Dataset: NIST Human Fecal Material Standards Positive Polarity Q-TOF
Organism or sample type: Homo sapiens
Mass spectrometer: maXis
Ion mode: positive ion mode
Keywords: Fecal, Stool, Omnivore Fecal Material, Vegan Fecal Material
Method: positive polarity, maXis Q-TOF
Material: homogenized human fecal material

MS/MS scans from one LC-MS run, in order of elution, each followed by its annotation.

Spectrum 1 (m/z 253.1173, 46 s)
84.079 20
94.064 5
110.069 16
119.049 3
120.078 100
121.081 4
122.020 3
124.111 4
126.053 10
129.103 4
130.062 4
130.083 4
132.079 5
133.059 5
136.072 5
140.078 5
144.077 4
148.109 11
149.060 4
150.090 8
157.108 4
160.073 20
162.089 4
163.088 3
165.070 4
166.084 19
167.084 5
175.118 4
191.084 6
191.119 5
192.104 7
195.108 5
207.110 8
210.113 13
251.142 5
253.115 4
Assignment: Likely formula C12H16N2O4 ([M+H]+, ion C12H17N2O4+).
Peak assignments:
  253.115: C12H17N2O4+ precursor
  207.110: C11H15N2O2+ (CH2O2 lost)
  166.084: C9H12NO2+ (C3H5NO2 lost)
  160.073: C10H10NO+ (C2H7NO3 lost)
  150.090: C9H12NO+
  133.059: C4H9N2O3+
  132.079: C9H10N+
  126.053: C6H8NO2+
  94.064: C6H8N+
  84.079: C5H10N+

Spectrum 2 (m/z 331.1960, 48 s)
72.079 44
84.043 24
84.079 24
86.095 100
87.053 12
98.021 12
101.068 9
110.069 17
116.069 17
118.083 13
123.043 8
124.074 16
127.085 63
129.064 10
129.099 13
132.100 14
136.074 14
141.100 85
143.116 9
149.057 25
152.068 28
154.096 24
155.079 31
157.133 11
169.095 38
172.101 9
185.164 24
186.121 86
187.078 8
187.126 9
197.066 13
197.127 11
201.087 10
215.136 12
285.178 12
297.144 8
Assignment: Likely formula C14H26N4O5 ([M+H]+, ion C14H27N4O5+).
Peak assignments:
  215.136: C10H19N2O3+
  197.127: C10H17N2O2+
  186.121: C8H16N3O2+
  185.164: C10H21N2O+
  169.095: C8H13N2O2+
  157.133: C8H17N2O+
  155.079: C7H11N2O2+
  154.096: C7H12N3O+
  152.068: C8H10NO2+
  143.116: C7H15N2O+
  141.100: C7H13N2O+
  136.074: C8H10NO+
  132.100: C6H14NO2+
  129.064: C5H9N2O2+
  127.085: C6H11N2O+
  124.074: C7H10NO+
  123.043: C7H7O2+
  116.069: C5H10NO2+
  110.069: C5H8N3+
  87.053: C3H7N2O+
  86.095: C5H12N+
  84.079: C5H10N+
  84.043: C4H6NO+
  72.079: C4H10N+

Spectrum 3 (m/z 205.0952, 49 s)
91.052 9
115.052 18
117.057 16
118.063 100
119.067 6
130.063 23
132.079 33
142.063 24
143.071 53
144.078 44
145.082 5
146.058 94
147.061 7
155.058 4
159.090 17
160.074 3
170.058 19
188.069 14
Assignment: Tryptophan, C11H12N2O2, [M+H]+, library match (level 2). SMILES c1ccc2c(CC(N)C(=O)O)c[nH]c2c1. Class: Organoheterocyclic compounds > Indoles and derivatives.
Peak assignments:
  188.069: C11H10NO2+ (NH3 lost)
  170.058: C11H8NO+ (H2O + NH3 lost)
  159.090: C10H11N2+ tryptophan immonium
  146.058: C9H8NO+ (C2H5NO lost)
  144.078: C10H10N+ (CH3NO2 lost)
  142.063: C10H8N+ (CH5NO2 lost)
  132.079: C9H10N+ (piece *Cc1c[nH]c2ccccc12)
  130.063: C9H8N+ indolylmethyl (quinolinium)
  118.063: C8H8N+ (piece *c1c[nH]c2ccccc12)
  91.052: C7H7+

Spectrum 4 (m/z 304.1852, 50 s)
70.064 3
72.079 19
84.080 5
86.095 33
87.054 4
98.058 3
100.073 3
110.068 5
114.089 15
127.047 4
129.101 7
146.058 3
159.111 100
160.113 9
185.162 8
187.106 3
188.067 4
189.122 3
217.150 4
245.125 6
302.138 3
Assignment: Likely formula C13H25N3O5 ([M+H]+, ion C13H26N3O5+).
Peak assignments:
  185.162: C10H21N2O+
  159.111: C7H15N2O2+
  129.101: C6H13N2O+
  127.047: C5H7N2O2+
  114.089: C6H12NO+
  87.054: C3H7N2O+
  86.095: C5H12N+
  84.080: C5H10N+
  72.079: C4H10N+

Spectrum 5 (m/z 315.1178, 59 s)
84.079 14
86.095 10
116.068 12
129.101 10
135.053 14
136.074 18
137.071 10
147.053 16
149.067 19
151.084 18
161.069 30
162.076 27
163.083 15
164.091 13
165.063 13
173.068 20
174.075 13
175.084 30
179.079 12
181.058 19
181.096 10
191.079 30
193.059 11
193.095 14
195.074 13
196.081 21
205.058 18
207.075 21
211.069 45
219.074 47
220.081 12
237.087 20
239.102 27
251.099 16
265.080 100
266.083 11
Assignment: Likely formula C13H18N2O7 ([M+H]+, ion C13H19N2O7+). Class: Carboxylic acids and derivatives.
Peak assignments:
  265.080: C12H13N2O5+ (CH6O2 lost)
  251.099: C12H15N2O4+ (CH2O2 + H2O lost)
  239.102: C11H15N2O4+ (C2H4O3 lost)
  219.074: C11H11N2O3+ (C2H8O4 lost)
  211.069: C9H11N2O4+
  207.075: C10H11N2O3+
  205.058: C10H9N2O3+
  195.074: C9H11N2O3+
  193.095: C10H13N2O2+
  193.059: C9H9N2O3+
  191.079: C10H11N2O2+
  181.096: C9H13N2O2+
  181.058: C8H9N2O3+
  179.079: C9H11N2O2+
  175.084: C10H11N2O+
  174.075: C7H12NO4+
  173.068: C10H9N2O+
  165.063: C8H9N2O2+
  164.091: C6H14NO4+
  161.069: C9H9N2O+
  151.084: C8H11N2O+
  147.053: C8H7N2O+
  136.074: C8H10NO+
  135.053: C7H7N2O+
  129.101: C6H13N2O+
  116.068: C5H10NO2+
  86.095: C5H12N+
  84.079: C5H10N+

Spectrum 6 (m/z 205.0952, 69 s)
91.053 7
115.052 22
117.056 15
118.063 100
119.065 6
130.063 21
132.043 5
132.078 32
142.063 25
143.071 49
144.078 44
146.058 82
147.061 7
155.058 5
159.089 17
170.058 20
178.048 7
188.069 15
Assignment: [M+H]+, C11H12N2O2, NC(Cc1c[nH]c2ccccc12)C(=O)O, Tryptophan [level 2]. (Indoles and derivatives).
Peak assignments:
  188.069: C11H10NO2+ (NH3 lost)
  170.058: C11H8NO+ (H2O + NH3 lost)
  159.089: C10H11N2+ tryptophan immonium
  146.058: C9H8NO+ (C2H5NO lost)
  144.078: C10H10N+ (CH3NO2 lost)
  142.063: C10H8N+ (CH5NO2 lost)
  132.078: C9H10N+ (piece *Cc1c[nH]c2ccccc12)
  130.063: C9H8N+ indolylmethyl (quinolinium)
  118.063: C8H8N+ (piece *c1c[nH]c2ccccc12)
  115.052: C9H7+ (C2H6N2O2 lost)
  91.053: C7H7+

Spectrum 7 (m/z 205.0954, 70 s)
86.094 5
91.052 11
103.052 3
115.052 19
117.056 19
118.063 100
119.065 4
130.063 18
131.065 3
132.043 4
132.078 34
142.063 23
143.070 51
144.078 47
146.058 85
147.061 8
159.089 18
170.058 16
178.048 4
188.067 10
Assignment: Tryptophan, C11H12N2O2, [M+H]+, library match (level 2). SMILES NC(Cc1c[nH]c2ccccc12)C(=O)O.
Peak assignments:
  188.067: C11H10NO2+ (NH3 lost)
  170.058: C11H8NO+ (H2O + NH3 lost)
  159.089: C10H11N2+ tryptophan immonium
  146.058: C9H8NO+ (C2H5NO lost)
  144.078: C10H10N+ (CH3NO2 lost)
  142.063: C10H8N+ (CH5NO2 lost)
  130.063: C9H8N+ indolylmethyl (quinolinium)
  118.063: C8H8N+ (piece *c1c[nH]c2ccccc12)
  91.052: C7H7+

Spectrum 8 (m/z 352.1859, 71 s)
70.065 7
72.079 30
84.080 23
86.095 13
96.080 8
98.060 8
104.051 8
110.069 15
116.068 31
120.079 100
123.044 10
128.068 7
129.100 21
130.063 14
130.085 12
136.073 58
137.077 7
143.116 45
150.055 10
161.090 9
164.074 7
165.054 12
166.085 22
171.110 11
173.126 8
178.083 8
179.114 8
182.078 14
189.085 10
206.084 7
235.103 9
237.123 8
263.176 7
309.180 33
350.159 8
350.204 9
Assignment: Likely formula C17H25N3O5 ([M+H]+, ion C17H26N3O5+).
Peak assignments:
  309.180: C16H25N2O4+ (HNCO lost)
  235.103: C12H15N2O3+
  189.085: C7H13N2O4+
  182.078: C9H12NO3+
  178.083: C10H12NO2+
  173.126: C8H17N2O2+
  171.110: C8H15N2O2+
  166.085: C9H12NO2+
  165.054: C9H9O3+
  161.090: C6H13N2O3+
  143.116: C7H15N2O+
  130.085: C6H12NO2+
  130.063: C9H8N+
  129.100: C6H13N2O+
  128.068: C6H10NO2+
  98.060: C5H8NO+
  96.080: C6H10N+
  86.095: C5H12N+
  84.080: C5H10N+
  72.079: C4H10N+
  70.065: C4H8N+

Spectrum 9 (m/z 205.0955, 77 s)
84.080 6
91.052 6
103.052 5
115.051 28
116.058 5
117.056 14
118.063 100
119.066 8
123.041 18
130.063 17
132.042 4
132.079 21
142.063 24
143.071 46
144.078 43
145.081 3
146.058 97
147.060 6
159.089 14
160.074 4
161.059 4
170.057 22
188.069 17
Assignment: Level 2: Tryptophan | C11H12N2O2 | [M+H]+ | NC(Cc1c[nH]c2ccccc12)C(=O)O. Class: Organoheterocyclic compounds / Indoles and derivatives.
Peak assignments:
  188.069: C11H10NO2+ (NH3 lost)
  159.089: C10H11N2+ tryptophan immonium
  146.058: C9H8NO+ (C2H5NO lost)
  144.078: C10H10N+ (CH3NO2 lost)
  142.063: C10H8N+ (CH5NO2 lost)
  132.079: C9H10N+ (piece *Cc1c[nH]c2ccccc12)
  130.063: C9H8N+ indolylmethyl (quinolinium)
  118.063: C8H8N+ (piece *c1c[nH]c2ccccc12)

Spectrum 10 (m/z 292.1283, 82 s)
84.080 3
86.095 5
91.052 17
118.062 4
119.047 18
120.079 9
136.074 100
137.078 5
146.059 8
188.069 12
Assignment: Composition C14H18N3O4+; not identified further.
Peak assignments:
  188.069: C11H10NO2+
  146.059: C9H8NO+
  136.074: C8H10NO+
  119.047: C8H7O+
  91.052: C7H7+
  86.095: C5H12N+

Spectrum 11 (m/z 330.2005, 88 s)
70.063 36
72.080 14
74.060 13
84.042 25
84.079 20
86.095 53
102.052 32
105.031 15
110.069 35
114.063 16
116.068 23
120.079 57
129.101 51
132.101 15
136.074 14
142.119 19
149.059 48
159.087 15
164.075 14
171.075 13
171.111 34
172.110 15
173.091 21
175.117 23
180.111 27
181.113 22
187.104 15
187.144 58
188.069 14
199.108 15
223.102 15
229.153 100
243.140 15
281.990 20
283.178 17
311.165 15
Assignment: Likely formula C15H27N3O5 ([M+H]+, ion C15H28N3O5+).
Peak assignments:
  229.153: C11H21N2O3+
  187.104: C8H15N2O3+
  180.111: C9H14N3O+
  173.091: C7H13N2O3+
  172.110: C12H14N+
  171.111: C8H15N2O2+
  171.075: C7H11N2O3+
  149.059: C9H9O2+
  136.074: C8H10NO+
  132.101: C6H14NO2+
  129.101: C6H13N2O+
  116.068: C5H10NO2+
  110.069: C5H8N3+
  86.095: C5H12N+
  84.079: C5H10N+
  84.042: C4H6NO+
  74.060: C3H8NO+
  72.080: C4H10N+
  70.063: C4H8N+

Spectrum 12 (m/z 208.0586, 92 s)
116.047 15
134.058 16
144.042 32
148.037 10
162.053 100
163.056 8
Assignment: Likely formula C10H9NO4 ([M+H]+, ion C10H10NO4+). Class: Indoles and derivatives.
Peak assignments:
  162.053: C9H8NO2+ (CH2O2 lost)
  148.037: C8H6NO2+ (C2H4O2 lost)
  144.042: C9H6NO+ (CH2O2 + H2O lost)
  134.058: C8H8NO+ (C2H2O3 lost)
  116.047: C8H6N+ (C2H4O4 lost)
Ranked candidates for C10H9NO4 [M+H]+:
  2-(7-hydroxy-2-oxo-1,3-dihydroindol-3-yl)acetic acid, O=C(O)CC1C(=O)Nc2c(O)cccc21: 14%
  2-(6-hydroxy-2-oxo-1,3-dihydroindol-3-yl)acetic acid, O=C(O)CC1C(=O)Nc2cc(O)ccc21: 5%
  2-(5-hydroxy-2-oxo-1,3-dihydroindol-3-yl)acetic acid, O=C(O)CC1C(=O)Nc2ccc(O)cc21 (in silico): 3%
  something else: 78%
